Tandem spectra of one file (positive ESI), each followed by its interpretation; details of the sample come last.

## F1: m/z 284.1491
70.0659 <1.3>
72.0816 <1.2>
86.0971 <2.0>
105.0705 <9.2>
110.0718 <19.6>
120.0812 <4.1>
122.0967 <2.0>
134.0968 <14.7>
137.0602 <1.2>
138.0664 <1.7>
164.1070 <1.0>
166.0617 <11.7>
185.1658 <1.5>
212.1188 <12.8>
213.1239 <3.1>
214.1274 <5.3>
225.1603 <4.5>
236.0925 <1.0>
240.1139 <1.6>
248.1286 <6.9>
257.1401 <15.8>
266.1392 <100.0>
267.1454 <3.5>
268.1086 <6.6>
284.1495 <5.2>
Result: Likely formula C14H21NO5 ([M+H]+, ion C14H22NO5+). (p = 0.93). Retention time: 366 s.
Peak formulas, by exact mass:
  284.1495 C14H22NO5+ (precursor)
  266.1392 C14H20NO4+
  257.1401 C13H21O5+
  248.1286 C14H18NO3+
  134.0968 C9H12N+
  120.0812 C8H10N+
  105.0705 C8H9+

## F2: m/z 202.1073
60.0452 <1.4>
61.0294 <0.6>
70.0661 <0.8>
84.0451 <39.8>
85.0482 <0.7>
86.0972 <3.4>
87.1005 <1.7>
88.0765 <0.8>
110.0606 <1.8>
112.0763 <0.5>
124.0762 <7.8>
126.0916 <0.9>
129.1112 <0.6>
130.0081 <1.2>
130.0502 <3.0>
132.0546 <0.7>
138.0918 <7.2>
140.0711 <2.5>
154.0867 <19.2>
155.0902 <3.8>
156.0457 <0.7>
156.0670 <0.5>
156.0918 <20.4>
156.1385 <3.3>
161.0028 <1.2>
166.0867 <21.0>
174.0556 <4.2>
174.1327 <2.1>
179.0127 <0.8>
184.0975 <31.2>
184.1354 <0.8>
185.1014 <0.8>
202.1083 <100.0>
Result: Composition C9H16NO4+; not identified further. (p = 0.99). Retention time: 364 s.
Peak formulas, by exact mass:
  202.1083 C9H16NO4+ (precursor)
  184.0975 C9H14NO3+
  166.0867 C9H12NO2+
  154.0867 C8H12NO2+
  140.0711 C7H10NO2+
  138.0918 C8H12NO+
  130.0502 C5H8NO3+
  124.0762 C7H10NO+
  110.0606 C6H8NO+
  86.0972 C5H12N+
  84.0451 C4H6NO+

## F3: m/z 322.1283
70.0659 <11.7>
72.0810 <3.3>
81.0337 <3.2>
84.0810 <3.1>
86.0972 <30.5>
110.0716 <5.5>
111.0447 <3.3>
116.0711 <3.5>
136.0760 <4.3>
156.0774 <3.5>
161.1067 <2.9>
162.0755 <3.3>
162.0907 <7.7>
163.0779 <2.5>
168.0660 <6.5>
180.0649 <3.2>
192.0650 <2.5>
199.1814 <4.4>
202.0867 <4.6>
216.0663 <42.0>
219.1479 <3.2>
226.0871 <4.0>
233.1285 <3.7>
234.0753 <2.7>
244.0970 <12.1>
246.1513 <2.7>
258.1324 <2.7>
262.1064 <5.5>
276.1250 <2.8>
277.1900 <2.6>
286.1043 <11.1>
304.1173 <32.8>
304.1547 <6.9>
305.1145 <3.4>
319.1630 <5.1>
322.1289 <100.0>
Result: Composition C16H20NO6+; not identified further. (p = 0.99). Retention time: 360 s.
Peak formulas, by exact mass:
  322.1289 C16H20NO6+ (precursor)
  276.1250 C15H18NO4+
  244.0970 C14H14NO3+
  226.0871 C14H12NO2+
  216.0663 C12H10NO3+
  202.0867 C12H12NO2+
  168.0660 C8H10NO3+
  136.0760 C8H10NO+
  116.0711 C5H10NO2+
  111.0447 C6H7O2+
  86.0972 C5H12N+
  84.0810 C5H10N+
  81.0337 C5H5O+
  72.0810 C4H10N+
  70.0659 C4H8N+

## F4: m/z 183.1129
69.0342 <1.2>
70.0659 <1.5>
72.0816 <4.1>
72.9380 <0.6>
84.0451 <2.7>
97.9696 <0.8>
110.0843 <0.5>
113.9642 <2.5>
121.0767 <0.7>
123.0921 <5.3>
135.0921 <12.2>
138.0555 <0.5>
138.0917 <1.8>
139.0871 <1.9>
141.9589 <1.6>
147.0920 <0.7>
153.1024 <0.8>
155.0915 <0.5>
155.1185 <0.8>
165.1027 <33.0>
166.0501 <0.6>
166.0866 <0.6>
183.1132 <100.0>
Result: Composition C9H15N2O2+; not identified further. (p = 0.99). Retention time: 366 s.
Peak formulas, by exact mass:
  183.1132 C9H15N2O2+ (precursor)
  165.1027 C9H13N2O+
  139.0871 C7H11N2O+
  138.0917 C8H12NO+
  135.0921 C8H11N2+
  123.0921 C7H11N2+
  84.0451 C4H6NO+
  72.0816 C4H10N+
  70.0659 C4H8N+

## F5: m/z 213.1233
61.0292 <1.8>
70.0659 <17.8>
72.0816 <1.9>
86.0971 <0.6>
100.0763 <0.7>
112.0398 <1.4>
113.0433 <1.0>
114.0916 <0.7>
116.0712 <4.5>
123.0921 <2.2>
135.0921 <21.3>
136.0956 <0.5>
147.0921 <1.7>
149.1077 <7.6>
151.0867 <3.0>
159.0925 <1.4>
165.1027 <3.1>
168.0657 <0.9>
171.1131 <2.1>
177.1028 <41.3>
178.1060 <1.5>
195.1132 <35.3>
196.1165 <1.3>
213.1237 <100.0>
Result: Composition C10H17N2O3+; not identified further. Class: Diazines. (p = 1.00). Retention time: 374 s.
Peak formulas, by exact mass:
  213.1237 C10H17N2O3+ (precursor)
  195.1132 C10H15N2O2+
  177.1028 C10H13N2O+
  171.1131 C8H15N2O2+
  165.1027 C9H13N2O+
  151.0867 C8H11N2O+
  149.1077 C9H13N2+
  147.0921 C9H11N2+
  135.0921 C8H11N2+
  123.0921 C7H11N2+
  116.0712 C5H10NO2+
  72.0816 C4H10N+
  70.0659 C4H8N+
  61.0292 C2H5O2+

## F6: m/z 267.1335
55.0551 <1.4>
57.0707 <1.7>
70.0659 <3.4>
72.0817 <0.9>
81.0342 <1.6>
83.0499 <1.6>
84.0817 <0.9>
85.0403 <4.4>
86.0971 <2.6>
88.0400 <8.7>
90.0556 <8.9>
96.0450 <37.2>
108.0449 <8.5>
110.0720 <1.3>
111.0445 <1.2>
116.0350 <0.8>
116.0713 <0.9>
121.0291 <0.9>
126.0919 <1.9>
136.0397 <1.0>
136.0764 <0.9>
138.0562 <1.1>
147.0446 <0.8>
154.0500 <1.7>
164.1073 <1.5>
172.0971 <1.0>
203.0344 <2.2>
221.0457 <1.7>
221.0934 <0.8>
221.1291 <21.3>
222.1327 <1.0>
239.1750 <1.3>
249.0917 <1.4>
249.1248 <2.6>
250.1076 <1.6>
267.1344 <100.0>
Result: Composition C13H19N2O4+; not identified further. Class: Carboxylic acids and derivatives. (p = 0.99). Retention time: 358 s.
Peak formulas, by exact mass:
  267.1344 C13H19N2O4+ (precursor)
  250.1076 C13H16NO4+
  249.1248 C13H17N2O3+
  221.1291 C12H17N2O2+
  164.1073 C10H14NO+
  154.0500 C7H8NO3+
  126.0919 C7H12NO+
  108.0449 C6H6NO+
  96.0450 C5H6NO+
  90.0556 C3H8NO2+
  88.0400 C3H6NO2+
  86.0971 C5H12N+
  85.0403 C3H5N2O+
  83.0499 C5H7O+
  81.0342 C5H5O+
  70.0659 C4H8N+
  57.0707 C4H9+

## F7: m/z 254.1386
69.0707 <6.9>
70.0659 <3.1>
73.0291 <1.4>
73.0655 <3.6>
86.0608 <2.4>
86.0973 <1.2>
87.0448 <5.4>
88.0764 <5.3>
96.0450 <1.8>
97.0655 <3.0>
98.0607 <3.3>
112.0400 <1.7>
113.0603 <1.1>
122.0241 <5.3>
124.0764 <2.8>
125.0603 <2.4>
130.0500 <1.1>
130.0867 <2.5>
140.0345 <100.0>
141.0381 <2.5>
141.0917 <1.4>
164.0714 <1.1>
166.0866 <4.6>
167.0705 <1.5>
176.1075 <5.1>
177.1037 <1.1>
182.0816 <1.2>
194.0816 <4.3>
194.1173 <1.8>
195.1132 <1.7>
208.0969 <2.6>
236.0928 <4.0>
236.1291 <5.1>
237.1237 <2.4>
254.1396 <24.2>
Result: Likely formula C13H19NO4 ([M+H]+, ion C13H20NO4+). Class: Pyridines and derivatives. (p = 0.96). Retention time: 375 s.
Peak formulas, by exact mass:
  254.1396 C13H20NO4+ (precursor)
  236.1291 C13H18NO3+
  194.0816 C10H12NO3+
  176.1075 C11H14NO+
  166.0866 C9H12NO2+
  140.0345 C6H6NO3+
  122.0241 C6H4NO2+
  88.0764 C4H10NO+
  87.0448 C4H7O2+
  69.0707 C5H9+

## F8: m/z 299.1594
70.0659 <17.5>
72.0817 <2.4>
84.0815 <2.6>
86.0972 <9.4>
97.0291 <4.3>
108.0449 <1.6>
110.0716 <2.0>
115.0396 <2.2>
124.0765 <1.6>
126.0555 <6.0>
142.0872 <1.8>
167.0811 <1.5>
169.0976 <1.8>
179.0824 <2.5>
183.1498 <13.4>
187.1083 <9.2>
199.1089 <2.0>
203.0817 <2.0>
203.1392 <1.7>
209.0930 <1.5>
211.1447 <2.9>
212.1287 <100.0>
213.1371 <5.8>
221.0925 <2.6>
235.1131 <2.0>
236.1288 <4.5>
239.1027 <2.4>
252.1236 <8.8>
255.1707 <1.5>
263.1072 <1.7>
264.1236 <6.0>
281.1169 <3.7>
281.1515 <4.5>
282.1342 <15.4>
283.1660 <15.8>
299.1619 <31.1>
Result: Best ion formula, uncertain: C14H23N2O5+. (p = 0.66). Retention time: 356 s.
Peak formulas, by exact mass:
  299.1619 C14H23N2O5+ (precursor)
  282.1342 C14H20NO5+
  281.1515 C14H21N2O4+
  264.1236 C14H18NO4+
  252.1236 C13H18NO4+
  236.1288 C13H18NO3+
  212.1287 C11H18NO3+
  187.1083 C8H15N2O3+
  183.1498 C10H19N2O+
  126.0555 C6H8NO2+
  97.0291 C5H5O2+
  86.0972 C5H12N+
  70.0659 C4H8N+

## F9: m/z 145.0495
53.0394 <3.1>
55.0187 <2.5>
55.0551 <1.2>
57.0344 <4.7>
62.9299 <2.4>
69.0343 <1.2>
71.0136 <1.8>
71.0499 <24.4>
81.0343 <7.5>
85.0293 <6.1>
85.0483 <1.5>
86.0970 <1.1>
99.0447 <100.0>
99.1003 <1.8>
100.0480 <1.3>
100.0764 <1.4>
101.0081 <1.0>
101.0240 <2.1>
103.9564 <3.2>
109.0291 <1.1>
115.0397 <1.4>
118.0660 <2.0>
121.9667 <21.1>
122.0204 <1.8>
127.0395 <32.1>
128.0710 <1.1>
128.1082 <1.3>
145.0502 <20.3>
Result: Composition C6H9O4+; not identified further. (p = 1.00). Retention time: 369 s.
Peak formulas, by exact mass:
  145.0502 C6H9O4+ (precursor)
  127.0395 C6H7O3+
  99.0447 C5H7O2+
  85.0293 C4H5O2+
  81.0343 C5H5O+
  71.0499 C4H7O+
  57.0344 C3H5O+

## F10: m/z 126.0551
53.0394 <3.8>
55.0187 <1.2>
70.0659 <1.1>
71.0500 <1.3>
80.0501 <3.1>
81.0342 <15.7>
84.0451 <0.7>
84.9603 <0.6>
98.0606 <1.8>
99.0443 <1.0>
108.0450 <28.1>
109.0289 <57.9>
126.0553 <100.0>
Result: Composition C6H8NO2+; not identified further. Possibly formed in the source. (p = 0.99). Retention time: 368 s.
Peak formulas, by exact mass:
  126.0553 C6H8NO2+ (precursor)
  109.0289 C6H5O2+
  108.0450 C6H6NO+
  81.0342 C5H5O+
  80.0501 C5H6N+
  53.0394 C4H5+

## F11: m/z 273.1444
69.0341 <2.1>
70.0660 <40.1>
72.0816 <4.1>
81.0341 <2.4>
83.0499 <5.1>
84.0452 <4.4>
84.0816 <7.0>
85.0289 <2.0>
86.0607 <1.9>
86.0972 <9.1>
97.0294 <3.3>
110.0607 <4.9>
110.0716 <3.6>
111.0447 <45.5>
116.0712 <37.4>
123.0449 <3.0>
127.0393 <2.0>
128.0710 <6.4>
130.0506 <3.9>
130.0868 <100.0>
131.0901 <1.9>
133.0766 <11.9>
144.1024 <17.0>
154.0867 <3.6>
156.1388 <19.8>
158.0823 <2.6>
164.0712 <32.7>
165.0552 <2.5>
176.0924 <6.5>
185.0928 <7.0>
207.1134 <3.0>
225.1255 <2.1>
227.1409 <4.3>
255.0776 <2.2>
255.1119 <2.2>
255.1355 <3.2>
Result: Likely formula C12H20N2O5 ([M+H]+, ion C12H21N2O5+). Class: Carboxylic acids and derivatives. (p = 0.86). Retention time: 365 s.
Peak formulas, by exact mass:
  227.1409 C11H19N2O3+
  185.0928 C8H13N2O3+
  176.0924 C7H14NO4+
  164.0712 C9H10NO2+
  156.1388 C9H18NO+
  144.1024 C7H14NO2+
  133.0766 C8H9N2+
  130.0868 C6H12NO2+
  128.0710 C6H10NO2+
  116.0712 C5H10NO2+
  111.0447 C6H7O2+
  110.0607 C6H8NO+
  86.0972 C5H12N+
  84.0816 C5H10N+
  84.0452 C4H6NO+
  83.0499 C5H7O+
  72.0816 C4H10N+
  70.0660 C4H8N+

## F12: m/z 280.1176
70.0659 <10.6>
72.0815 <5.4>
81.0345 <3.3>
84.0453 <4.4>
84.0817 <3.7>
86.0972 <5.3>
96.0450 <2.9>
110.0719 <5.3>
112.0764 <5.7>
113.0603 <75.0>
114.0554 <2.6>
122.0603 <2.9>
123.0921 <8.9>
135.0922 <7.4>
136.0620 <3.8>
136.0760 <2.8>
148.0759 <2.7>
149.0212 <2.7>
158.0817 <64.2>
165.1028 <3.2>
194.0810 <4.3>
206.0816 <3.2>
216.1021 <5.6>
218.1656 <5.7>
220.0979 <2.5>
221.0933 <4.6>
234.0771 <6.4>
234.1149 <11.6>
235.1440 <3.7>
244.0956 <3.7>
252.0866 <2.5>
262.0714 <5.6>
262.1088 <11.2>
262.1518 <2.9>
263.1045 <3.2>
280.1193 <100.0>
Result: Best ion formula, uncertain: C14H18NO5+. (p = 0.72). Retention time: 372 s.
Peak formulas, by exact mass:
  280.1193 C14H18NO5+ (precursor)
  262.1088 C14H16NO4+
  234.0771 C12H12NO4+
  216.1021 C13H14NO2+
  206.0816 C11H12NO3+
  158.0817 C7H12NO3+
  136.0620 C4H10NO4+
  113.0603 C6H9O2+
  112.0764 C6H10NO+
  86.0972 C5H12N+
  84.0817 C5H10N+
  84.0453 C4H6NO+
  81.0345 C5H5O+
  72.0815 C4H10N+
  70.0659 C4H8N+

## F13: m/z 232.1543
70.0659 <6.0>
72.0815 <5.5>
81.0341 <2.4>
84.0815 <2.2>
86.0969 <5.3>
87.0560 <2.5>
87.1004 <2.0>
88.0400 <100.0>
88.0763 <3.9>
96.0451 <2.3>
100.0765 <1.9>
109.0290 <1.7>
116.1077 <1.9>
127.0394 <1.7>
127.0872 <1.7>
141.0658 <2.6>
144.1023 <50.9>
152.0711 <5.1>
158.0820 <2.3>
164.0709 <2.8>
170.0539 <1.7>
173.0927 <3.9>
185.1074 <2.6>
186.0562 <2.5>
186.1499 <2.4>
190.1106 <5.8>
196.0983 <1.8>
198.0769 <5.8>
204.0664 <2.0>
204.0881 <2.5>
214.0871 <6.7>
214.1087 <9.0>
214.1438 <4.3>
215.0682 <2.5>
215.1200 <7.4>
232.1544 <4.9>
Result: Composition C11H22NO4+; not identified further. Class: Carboxylic acids and derivatives. (p = 0.99). Retention time: 374 s.
Peak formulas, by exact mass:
  232.1544 C11H22NO4+ (precursor)
  214.1438 C11H20NO3+
  152.0711 C8H10NO2+
  144.1023 C7H14NO2+
  88.0400 C3H6NO2+
  86.0969 C5H12N+
  72.0815 C4H10N+
  70.0659 C4H8N+

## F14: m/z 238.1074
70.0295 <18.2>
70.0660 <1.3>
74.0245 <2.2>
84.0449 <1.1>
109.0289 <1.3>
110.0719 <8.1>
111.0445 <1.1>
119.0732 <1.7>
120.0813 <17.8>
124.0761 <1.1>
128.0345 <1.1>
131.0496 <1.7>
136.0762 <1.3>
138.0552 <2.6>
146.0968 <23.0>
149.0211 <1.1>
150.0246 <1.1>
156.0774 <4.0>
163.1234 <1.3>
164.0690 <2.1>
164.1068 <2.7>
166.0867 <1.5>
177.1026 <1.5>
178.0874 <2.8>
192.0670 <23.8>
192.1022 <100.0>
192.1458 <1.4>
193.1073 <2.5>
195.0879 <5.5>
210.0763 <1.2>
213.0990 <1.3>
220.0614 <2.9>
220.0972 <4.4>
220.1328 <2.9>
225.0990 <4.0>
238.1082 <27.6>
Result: Composition C12H16NO4+; not identified further. Class: Carboxylic acids and derivatives. (p = 1.00). Retention time: 377 s.
Peak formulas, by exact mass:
  238.1082 C12H16NO4+ (precursor)
  220.0972 C12H14NO3+
  192.1022 C11H14NO2+
  192.0670 C10H10NO3+
  146.0968 C10H12N+
  120.0813 C8H10N+
  70.0295 C3H4NO+

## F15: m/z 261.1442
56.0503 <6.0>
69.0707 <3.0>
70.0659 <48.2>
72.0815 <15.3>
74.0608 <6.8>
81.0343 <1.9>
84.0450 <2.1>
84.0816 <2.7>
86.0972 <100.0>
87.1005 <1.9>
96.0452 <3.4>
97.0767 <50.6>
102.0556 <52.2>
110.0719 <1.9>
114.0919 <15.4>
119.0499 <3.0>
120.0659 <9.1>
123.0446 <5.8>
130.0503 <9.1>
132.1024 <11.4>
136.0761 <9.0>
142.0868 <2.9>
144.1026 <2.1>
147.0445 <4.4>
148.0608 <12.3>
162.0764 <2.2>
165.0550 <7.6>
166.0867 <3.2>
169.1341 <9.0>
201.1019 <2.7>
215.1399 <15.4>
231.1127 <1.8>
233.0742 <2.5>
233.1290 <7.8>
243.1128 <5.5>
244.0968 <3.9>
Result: Likely formula C11H20N2O5 ([M+H]+, ion C11H21N2O5+). Class: Carboxylic acids and derivatives. (p = 0.99). Retention time: 379 s.
Peak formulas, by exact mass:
  215.1399 C10H19N2O3+
  169.1341 C9H17N2O+
  165.0550 C9H9O3+
  148.0608 C5H10NO4+
  147.0445 C9H7O2+
  136.0761 C8H10NO+
  132.1024 C6H14NO2+
  130.0503 C5H8NO3+
  123.0446 C7H7O2+
  120.0659 C4H10NO3+
  114.0919 C6H12NO+
  102.0556 C4H8NO2+
  97.0767 C5H9N2+
  86.0972 C5H12N+
  74.0608 C3H8NO+
  72.0815 C4H10N+
  70.0659 C4H8N+
  56.0503 C3H6N+

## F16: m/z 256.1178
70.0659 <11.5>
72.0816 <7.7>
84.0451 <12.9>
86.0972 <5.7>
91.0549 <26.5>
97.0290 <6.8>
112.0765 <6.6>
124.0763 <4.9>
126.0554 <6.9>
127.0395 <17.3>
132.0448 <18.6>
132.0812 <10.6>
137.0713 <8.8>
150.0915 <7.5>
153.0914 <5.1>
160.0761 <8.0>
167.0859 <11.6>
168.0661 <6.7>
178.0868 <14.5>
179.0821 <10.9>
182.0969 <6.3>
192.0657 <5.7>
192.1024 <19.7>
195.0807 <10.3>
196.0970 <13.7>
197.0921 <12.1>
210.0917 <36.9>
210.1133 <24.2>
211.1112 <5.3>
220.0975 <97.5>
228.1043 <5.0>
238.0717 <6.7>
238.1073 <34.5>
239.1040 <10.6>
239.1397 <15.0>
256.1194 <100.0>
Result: Composition C12H18NO5+; not identified further. (p = 0.98). Retention time: 357 s.
Peak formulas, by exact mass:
  256.1194 C12H18NO5+ (precursor)
  220.0975 C12H14NO3+
  210.1133 C11H16NO3+
  196.0970 C10H14NO3+
  192.1024 C11H14NO2+
  192.0657 C10H10NO3+
  178.0868 C10H12NO2+
  168.0661 C8H10NO3+
  160.0761 C10H10NO+
  153.0914 C9H13O2+
  150.0915 C9H12NO+
  132.0812 C9H10N+
  132.0448 C8H6NO+
  127.0395 C6H7O3+
  126.0554 C6H8NO2+
  124.0763 C7H10NO+
  112.0765 C6H10NO+
  97.0290 C5H5O2+
  91.0549 C7H7+
  86.0972 C5H12N+
  84.0451 C4H6NO+
  72.0816 C4H10N+
  70.0659 C4H8N+

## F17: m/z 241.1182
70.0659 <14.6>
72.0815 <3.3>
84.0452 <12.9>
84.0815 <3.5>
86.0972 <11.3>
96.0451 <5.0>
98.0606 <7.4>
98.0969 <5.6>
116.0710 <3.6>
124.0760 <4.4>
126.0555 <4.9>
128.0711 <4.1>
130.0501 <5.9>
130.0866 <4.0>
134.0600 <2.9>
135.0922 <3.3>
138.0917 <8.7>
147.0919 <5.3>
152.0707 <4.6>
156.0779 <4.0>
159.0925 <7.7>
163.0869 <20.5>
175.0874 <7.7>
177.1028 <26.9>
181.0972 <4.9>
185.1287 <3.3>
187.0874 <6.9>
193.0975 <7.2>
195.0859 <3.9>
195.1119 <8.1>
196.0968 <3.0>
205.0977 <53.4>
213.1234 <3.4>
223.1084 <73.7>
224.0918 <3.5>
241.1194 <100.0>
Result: Composition C11H17N2O4+; not identified further. (p = 1.00). Retention time: 377 s.
Peak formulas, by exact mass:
  241.1194 C11H17N2O4+ (precursor)
  224.0918 C11H14NO4+
  223.1084 C11H15N2O3+
  213.1234 C10H17N2O3+
  205.0977 C11H13N2O2+
  196.0968 C10H14NO3+
  193.0975 C10H13N2O2+
  187.0874 C11H11N2O+
  185.1287 C9H17N2O2+
  181.0972 C9H13N2O2+
  177.1028 C10H13N2O+
  175.0874 C10H11N2O+
  163.0869 C9H11N2O+
  159.0925 C10H11N2+
  152.0707 C8H10NO2+
  147.0919 C9H11N2+
  138.0917 C8H12NO+
  135.0922 C8H11N2+
  130.0866 C6H12NO2+
  130.0501 C5H8NO3+
  128.0711 C6H10NO2+
  126.0555 C6H8NO2+
  124.0760 C7H10NO+
  116.0710 C5H10NO2+
  98.0969 C6H12N+
  98.0606 C5H8NO+
  96.0451 C5H6NO+
  86.0972 C5H12N+
  84.0815 C5H10N+
  84.0452 C4H6NO+
  72.0815 C4H10N+
  70.0659 C4H8N+

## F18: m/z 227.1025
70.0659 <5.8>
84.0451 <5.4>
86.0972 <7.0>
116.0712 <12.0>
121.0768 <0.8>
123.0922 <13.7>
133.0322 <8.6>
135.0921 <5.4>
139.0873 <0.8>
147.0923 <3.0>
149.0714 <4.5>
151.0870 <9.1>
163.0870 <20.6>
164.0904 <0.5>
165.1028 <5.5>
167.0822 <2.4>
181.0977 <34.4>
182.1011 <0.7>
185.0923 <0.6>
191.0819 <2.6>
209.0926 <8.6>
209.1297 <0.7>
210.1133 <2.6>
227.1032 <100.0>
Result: Composition C10H15N2O4+; not identified further. (p = 1.00). Retention time: 364 s.
Peak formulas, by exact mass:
  227.1032 C10H15N2O4+ (precursor)
  209.0926 C10H13N2O3+
  191.0819 C10H11N2O2+
  181.0977 C9H13N2O2+
  167.0822 C8H11N2O2+
  165.1028 C9H13N2O+
  163.0870 C9H11N2O+
  151.0870 C8H11N2O+
  149.0714 C8H9N2O+
  147.0923 C9H11N2+
  135.0921 C8H11N2+
  123.0922 C7H11N2+
  116.0712 C5H10NO2+
  86.0972 C5H12N+
  84.0451 C4H6NO+
  70.0659 C4H8N+

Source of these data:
Source given for the study: cereal vinegar sediment (food)
Acquired on: Q Exactive HF-X
Sample: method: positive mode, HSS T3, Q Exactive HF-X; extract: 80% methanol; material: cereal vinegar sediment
Data set: LC-MS raw data for cereal vinegar sediments
